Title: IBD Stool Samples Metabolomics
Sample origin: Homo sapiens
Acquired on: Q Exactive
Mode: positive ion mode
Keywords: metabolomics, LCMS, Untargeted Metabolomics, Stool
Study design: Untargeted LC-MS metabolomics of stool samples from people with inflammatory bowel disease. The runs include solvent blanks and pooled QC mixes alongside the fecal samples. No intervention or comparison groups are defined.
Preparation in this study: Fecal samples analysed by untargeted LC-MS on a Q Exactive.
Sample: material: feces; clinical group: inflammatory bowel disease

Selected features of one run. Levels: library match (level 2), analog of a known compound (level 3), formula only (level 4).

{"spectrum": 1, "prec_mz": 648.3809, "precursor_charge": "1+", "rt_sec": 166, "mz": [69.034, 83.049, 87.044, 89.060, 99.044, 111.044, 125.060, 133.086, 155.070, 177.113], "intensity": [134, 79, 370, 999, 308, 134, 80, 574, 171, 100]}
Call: Likely formula C28H54O15 ([M+NH4]+, ion C28H58NO15+).
Assigned peaks: 177.113 C8H17O4+; 155.070 C8H11O3+; 133.086 C6H13O3+; 125.060 C7H9O2+; 111.044 C6H7O2+; 99.044 C5H7O2+; 89.060 C4H9O2+; 87.044 C4H7O2+; 83.049 C5H7O+; 69.034 C4H5O+
Ranked candidates for C28H54O15 [M+NH4]+: OCCOCCOCCOCCOCCOCCOC1COC2C(OCCOCCOCCOCCOCCO)COC12 (in silico), p=14%; something else, p=86%

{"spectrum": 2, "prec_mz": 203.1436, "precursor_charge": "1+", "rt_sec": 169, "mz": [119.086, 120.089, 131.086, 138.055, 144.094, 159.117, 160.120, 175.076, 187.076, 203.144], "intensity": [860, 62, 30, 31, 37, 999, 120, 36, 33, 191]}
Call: Composition C14H19O+; not identified further.
Assigned peaks: 203.144 C14H19O+ precursor; 159.117 C12H15+ (loss of C2H4O); 119.086 C9H11+ (loss of C5H8O)

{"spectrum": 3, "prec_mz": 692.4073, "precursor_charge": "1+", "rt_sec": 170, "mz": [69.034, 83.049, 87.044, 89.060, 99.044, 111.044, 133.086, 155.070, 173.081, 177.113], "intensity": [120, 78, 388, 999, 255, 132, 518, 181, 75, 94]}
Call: Likely formula C30H58O16 ([M+NH4]+, ion C30H62NO16+).
Assigned peaks: 177.113 C8H17O4+; 173.081 C8H13O4+; 155.070 C8H11O3+; 133.086 C6H13O3+; 111.044 C6H7O2+; 99.044 C5H7O2+; 89.060 C4H9O2+; 87.044 C4H7O2+; 83.049 C5H7O+; 69.034 C4H5O+

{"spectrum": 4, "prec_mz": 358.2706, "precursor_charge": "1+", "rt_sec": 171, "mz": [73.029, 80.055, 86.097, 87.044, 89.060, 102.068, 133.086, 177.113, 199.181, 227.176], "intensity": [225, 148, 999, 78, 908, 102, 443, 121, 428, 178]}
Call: Likely formula C18H35N3O4 ([M+H]+, ion C18H36N3O4+).
Assigned peaks: 227.176 C12H23N2O2+; 199.181 C11H23N2O+; 87.044 C4H7O2+; 86.097 C5H12N+; 73.029 C3H5O2+

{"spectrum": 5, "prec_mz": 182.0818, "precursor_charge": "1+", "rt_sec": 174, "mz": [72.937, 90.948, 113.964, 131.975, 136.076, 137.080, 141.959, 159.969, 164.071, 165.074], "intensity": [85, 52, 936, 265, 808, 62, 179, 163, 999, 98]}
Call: Likely formula C9H11NO3 ([M+H]+, ion C9H12NO3+).
Assigned peaks: 164.071 C9H10NO2+ (loss of H2O); 136.076 C8H10NO+ (loss of CH2O2)

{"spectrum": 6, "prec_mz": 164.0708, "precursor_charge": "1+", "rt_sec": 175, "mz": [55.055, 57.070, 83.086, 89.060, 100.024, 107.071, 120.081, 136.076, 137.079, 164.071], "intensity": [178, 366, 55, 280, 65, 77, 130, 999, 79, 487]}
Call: Composition C9H10NO2+; not identified further.
Assigned peaks: 164.071 C9H10NO2+ precursor; 136.076 C8H10NO+ (loss of CO); 120.081 C8H10N+ (loss of CO2); 55.055 C4H7+

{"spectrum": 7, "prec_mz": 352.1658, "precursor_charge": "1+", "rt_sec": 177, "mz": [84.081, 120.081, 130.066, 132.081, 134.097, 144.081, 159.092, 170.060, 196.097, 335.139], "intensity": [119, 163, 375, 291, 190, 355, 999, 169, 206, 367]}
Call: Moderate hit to Trp-Phe, NC(Cc1c[nH]c2ccccc12)C(=O)NC(Cc1ccccc1)C(=O)O; C20H21N3O3 as [M+H]+. The formula is firmer than the structure.
Assigned peaks: 335.139 C20H19N2O3+ (loss of NH3); 170.060 C11H8NO+; 159.092 C10H11N2+; 144.081 C10H10N+; 132.081 C9H10N+; 130.066 C9H8N+; 120.081 C8H10N+

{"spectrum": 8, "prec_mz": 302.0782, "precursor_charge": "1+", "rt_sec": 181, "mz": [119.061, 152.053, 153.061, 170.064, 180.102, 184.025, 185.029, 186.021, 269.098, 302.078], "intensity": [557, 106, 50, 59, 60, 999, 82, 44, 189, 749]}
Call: Ion C15H16N3S2+; neutral C15H15N3S2, RDBE 10; structure open.
Assigned peaks: 302.078 C15H16N3S2+ precursor; 269.098 C15H15N3S+•; 184.025 C8H10NS2+; 152.053 C8H10NS+; 119.061 C7H7N2+
